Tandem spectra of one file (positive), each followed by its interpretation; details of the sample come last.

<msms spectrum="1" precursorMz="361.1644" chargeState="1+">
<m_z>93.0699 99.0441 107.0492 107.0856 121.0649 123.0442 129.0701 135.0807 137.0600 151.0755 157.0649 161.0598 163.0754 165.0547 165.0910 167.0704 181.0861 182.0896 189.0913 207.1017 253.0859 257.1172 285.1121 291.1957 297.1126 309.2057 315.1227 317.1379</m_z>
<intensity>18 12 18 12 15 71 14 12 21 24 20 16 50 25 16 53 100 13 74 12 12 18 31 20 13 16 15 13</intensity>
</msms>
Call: Assigned ions: 189.0913 C12H13O2+, 181.0861 C10H13O3+, 167.0704 C9H11O3+, 123.0442 C7H7O2+. Ion formula C20H25O6+; adduct and structure open. Confidence 1.00. tR 195 s.

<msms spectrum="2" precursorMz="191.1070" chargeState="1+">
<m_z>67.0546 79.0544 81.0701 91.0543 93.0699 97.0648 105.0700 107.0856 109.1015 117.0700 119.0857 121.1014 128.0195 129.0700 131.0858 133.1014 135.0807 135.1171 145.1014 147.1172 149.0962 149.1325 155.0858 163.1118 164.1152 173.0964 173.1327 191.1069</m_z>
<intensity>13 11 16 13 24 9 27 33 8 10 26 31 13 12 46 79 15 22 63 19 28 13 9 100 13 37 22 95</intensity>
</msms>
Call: Main product ions: 163.1118 C11H15O+, 145.1014 C11H13+, 133.1014 C10H13+, 131.0858 C10H11+. Ion formula C12H15O2+; adduct and structure open. Confidence 1.00. tR 195 s.

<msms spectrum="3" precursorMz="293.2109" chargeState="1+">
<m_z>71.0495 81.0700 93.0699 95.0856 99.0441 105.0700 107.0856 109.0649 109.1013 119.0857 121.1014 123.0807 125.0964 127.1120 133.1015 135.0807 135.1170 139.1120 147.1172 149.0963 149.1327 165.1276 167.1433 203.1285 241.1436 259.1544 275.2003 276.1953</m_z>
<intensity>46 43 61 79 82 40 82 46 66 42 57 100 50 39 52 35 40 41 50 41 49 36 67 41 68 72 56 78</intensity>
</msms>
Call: Main product ions: 123.0807 C8H11O+, 107.0856 C8H11+, 99.0441 C5H7O2+. Ion formula C18H29O3+; adduct and structure open. Confidence 1.00. tR 195 s.

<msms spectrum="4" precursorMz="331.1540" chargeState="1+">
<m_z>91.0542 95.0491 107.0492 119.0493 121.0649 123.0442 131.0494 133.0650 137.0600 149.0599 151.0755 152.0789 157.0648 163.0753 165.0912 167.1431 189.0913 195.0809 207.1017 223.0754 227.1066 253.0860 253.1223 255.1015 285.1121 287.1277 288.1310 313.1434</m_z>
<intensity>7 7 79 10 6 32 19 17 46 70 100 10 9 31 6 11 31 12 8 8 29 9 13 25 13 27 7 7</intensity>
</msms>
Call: Assigned ions: 151.0755 C9H11O2+, 107.0492 C7H7O+. Ion formula C19H23O5+; adduct and structure open. Confidence 1.00. tR 197 s.

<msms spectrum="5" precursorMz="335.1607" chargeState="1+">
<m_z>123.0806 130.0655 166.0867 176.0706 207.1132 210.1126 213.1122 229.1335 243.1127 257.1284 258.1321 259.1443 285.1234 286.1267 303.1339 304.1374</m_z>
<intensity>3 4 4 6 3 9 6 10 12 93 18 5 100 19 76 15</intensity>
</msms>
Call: Fragment formulas: 285.1234 C16H17N2O3+, 257.1284 C15H17N2O2+. Likely formula C17H22N2O5 ([M+H]+, ion C17H23N2O5+). Confidence 0.97. tR 197 s.

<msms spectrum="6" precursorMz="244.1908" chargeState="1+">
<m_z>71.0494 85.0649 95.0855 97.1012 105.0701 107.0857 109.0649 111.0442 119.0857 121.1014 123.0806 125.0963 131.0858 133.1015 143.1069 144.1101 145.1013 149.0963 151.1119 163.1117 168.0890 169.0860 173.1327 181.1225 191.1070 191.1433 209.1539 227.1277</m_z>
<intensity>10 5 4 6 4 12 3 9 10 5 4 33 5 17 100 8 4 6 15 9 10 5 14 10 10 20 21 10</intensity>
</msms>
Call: Assigned ions: 209.1539 C13H21O2+, 191.1433 C13H19O+, 143.1069 C8H15O2+, 125.0963 C8H13O+. Likely formula C13H22O3 ([M+NH4]+, ion C13H26NO3+). Confidence 0.95. tR 197 s.

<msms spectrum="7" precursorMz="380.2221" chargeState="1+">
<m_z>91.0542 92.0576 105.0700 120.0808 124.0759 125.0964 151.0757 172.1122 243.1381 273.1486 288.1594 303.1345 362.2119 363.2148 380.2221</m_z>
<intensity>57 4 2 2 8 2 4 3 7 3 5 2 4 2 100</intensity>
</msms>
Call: Marker ions: 91.0542 benzyl/tropylium. Tentative: donepezil (C24H29NO3, [M+H]+), COc1cc2c(cc1OC)C(=O)C(CC1CCN(Cc3ccccc3)CC1)C2, or a close isomer. Compound class: Piperidines. tR 198 s.

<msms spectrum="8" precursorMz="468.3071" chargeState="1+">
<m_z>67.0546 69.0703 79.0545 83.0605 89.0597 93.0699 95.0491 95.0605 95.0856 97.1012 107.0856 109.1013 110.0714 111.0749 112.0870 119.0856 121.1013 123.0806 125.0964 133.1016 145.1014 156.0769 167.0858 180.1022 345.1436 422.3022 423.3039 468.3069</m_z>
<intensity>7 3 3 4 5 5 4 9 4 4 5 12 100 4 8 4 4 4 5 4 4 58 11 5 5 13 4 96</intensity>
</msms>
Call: Fragment formulas: 422.3022 C23H40N3O4+, 156.0769 C6H10N3O2+, 110.0714 C5H8N3+, 109.1013 C8H13+. Likely formula C24H41N3O6 ([M+H]+, ion C24H42N3O6+). Confidence 0.93. tR 199 s.

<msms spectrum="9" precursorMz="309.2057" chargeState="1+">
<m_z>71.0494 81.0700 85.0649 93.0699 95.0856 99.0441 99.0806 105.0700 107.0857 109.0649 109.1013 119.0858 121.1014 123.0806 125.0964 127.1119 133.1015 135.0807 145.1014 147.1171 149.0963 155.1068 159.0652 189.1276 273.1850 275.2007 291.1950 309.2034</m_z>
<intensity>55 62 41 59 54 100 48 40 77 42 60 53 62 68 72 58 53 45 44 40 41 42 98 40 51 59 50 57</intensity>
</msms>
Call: Unknown. tR 199 s.

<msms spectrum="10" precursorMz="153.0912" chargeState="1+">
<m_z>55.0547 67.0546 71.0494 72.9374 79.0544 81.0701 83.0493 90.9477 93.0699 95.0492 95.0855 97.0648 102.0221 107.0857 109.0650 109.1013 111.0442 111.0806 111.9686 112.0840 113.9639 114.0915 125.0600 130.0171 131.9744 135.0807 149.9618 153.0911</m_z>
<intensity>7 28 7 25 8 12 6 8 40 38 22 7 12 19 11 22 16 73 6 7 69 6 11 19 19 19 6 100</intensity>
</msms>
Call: Assigned ions: 111.0806 C7H11O+, 109.1013 C8H13+, 95.0855 C7H11+, 95.0492 C6H7O+, 93.0699 C7H9+, 67.0546 C5H7+. Ion formula C9H13O2+; adduct and structure open. Confidence 0.99. tR 200 s.

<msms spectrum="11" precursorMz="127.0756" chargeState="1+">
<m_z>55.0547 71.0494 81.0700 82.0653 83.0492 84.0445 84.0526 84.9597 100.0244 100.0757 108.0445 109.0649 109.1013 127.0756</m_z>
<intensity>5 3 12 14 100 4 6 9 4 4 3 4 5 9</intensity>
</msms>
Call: Peaks explained: 83.0492 C5H7O+, 81.0700 C6H9+. Ion formula C7H11O2+; adduct and structure open. Confidence 1.00. tR 201 s.

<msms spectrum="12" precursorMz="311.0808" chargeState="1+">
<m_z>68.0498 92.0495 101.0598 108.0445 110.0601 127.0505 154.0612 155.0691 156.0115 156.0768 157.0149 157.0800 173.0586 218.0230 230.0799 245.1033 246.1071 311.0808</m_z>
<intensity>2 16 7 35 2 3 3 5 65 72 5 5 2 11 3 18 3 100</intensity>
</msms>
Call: Peaks explained: 245.1033 C12H13N4O2+, 218.0230 C6H8N3O4S+, 156.0768 C6H10N3O2+, 156.0115 C6H6NO2S+, 108.0445 C6H6NO+, 92.0495 C6H6N+. Sulfadimethoxine, C12H14N4O4S, [M+H]+, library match (level 2). SMILES COc1cc(NS(=O)(=O)c2ccc(N)cc2)nc(OC)n1 The isomer Sulfadoxine (COc1ncnc(NS(=O)(=O)c2ccc(N)cc2)c1OC) fits about as well. Compound class: Benzenoids > Benzene and substituted derivatives. tR 203 s.

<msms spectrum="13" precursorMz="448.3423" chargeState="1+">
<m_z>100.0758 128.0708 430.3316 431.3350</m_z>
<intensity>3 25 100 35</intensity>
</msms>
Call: Peaks explained: 430.3316 C27H44NO3+, 128.0708 C6H10NO2+. Ion formula C27H46NO4+; adduct and structure open. Likely class: Steroids and steroid derivatives. Confidence 1.00. tR 204 s.

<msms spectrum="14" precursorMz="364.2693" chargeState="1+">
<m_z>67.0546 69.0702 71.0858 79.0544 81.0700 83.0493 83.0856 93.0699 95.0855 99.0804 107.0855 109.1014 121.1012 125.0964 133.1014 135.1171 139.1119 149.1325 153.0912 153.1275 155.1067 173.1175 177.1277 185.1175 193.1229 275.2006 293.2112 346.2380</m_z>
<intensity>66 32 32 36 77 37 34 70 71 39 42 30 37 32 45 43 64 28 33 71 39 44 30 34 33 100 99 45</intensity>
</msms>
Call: Likely formula C18H34O6 ([M+NH4]+, ion C18H38NO6+). Confidence 0.96. tR 205 s.

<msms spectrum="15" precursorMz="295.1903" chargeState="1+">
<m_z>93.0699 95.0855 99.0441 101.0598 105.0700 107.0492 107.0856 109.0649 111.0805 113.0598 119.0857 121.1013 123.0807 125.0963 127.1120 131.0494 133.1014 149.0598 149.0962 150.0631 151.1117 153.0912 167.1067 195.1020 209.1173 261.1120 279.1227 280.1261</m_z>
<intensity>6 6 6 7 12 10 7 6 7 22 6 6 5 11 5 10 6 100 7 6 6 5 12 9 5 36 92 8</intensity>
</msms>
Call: Likely formula C17H26O4 ([M+H]+, ion C17H27O4+). Confidence 0.91. tR 206 s.

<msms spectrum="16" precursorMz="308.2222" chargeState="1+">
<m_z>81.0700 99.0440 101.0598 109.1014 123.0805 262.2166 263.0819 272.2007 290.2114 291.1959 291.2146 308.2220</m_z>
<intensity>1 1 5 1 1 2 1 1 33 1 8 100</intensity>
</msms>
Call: Fragments: 290.2114 C18H28NO2+, 101.0598 C5H9O2+. Ion formula C18H30NO3+; adduct and structure open. Confidence 1.00. tR 208 s.

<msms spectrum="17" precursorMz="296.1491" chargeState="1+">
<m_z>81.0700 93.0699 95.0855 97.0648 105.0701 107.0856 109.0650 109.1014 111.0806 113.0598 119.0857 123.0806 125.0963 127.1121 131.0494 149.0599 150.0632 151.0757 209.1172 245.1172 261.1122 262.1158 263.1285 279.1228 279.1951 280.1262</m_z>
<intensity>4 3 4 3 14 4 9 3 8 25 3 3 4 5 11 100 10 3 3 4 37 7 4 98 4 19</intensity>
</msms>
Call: Main product ions: 279.1228 C15H19O5+, 149.0599 C9H9O2+. Likely formula C15H18O5 ([M+NH4]+, ion C15H22NO5+). Confidence 0.96. tR 208 s.
Candidates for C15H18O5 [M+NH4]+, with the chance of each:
CC(CC(=O)CC(C)c1ccc(C(=O)O)cc1)C(=O)O (in silico), p=0.12
other, p=0.88

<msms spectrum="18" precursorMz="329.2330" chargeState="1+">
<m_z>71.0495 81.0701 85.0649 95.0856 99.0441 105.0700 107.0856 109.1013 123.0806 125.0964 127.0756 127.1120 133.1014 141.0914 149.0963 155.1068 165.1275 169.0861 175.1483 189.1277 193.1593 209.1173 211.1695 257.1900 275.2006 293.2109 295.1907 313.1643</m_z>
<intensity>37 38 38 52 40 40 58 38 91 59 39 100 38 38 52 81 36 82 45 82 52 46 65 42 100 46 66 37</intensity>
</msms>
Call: Main product ions: 275.2006 C18H27O2+, 169.0861 C9H13O3+, 127.1120 C8H15O+, 123.0806 C8H11O+. Ion formula C18H33O5+; adduct and structure open. Confidence 0.99. tR 209 s.

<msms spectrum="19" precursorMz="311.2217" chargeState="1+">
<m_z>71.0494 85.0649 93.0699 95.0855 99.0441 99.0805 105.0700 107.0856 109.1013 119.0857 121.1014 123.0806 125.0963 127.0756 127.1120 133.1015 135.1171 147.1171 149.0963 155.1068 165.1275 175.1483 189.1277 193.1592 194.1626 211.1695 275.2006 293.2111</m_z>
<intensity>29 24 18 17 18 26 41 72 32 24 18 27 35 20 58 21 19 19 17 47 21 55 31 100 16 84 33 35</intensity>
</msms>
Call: Fragment formulas: 211.1695 C13H23O2+, 193.1592 C13H21O+, 107.0856 C8H11+. Ion formula C18H31O4+; adduct and structure open. Confidence 1.00. tR 210 s.

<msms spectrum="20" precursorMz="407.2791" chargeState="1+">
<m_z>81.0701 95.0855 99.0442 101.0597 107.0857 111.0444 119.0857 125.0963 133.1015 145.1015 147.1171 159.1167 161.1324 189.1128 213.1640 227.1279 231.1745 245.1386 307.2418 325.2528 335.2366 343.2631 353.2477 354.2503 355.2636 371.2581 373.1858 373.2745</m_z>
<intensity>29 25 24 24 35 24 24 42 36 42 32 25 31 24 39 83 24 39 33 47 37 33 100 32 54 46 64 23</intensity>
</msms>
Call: Fragments: 353.2477 C24H33O2+, 227.1279 C12H19O4+. Likely formula C24H38O5 ([M+H]+, ion C24H39O5+). Confidence 0.93. tR 211 s.

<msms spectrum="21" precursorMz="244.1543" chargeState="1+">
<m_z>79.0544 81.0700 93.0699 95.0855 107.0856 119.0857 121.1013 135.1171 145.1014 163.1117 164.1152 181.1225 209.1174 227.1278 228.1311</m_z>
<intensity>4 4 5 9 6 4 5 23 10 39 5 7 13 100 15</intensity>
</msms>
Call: Fragments: 227.1278 C12H19O4+, 209.1174 C12H17O3+, 163.1117 C11H15O+, 135.1171 C10H15+. Ion formula C12H22NO4+; adduct and structure open. Confidence 1.00. tR 213 s.

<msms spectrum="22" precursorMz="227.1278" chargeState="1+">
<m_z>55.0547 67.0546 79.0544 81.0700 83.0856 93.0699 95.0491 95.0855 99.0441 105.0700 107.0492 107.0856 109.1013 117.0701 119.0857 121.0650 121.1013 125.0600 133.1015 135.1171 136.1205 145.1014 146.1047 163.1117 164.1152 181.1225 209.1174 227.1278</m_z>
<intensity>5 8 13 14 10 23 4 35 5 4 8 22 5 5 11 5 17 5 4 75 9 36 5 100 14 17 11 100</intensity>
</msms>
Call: Peaks explained: 163.1117 C11H15O+, 145.1014 C11H13+, 135.1171 C10H15+, 107.0856 C8H11+, 95.0855 C7H11+, 93.0699 C7H9+. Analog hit: Dodecanedioic acid | O=C(O)CCCCCCCCCCC(=O)O | [M+H]+ | delta -4.0313 | -H4. So [M+H]+ of C12H18O4. The scaffold is a hypothesis. Possibly an in-source product of scan 20. tR 213 s.

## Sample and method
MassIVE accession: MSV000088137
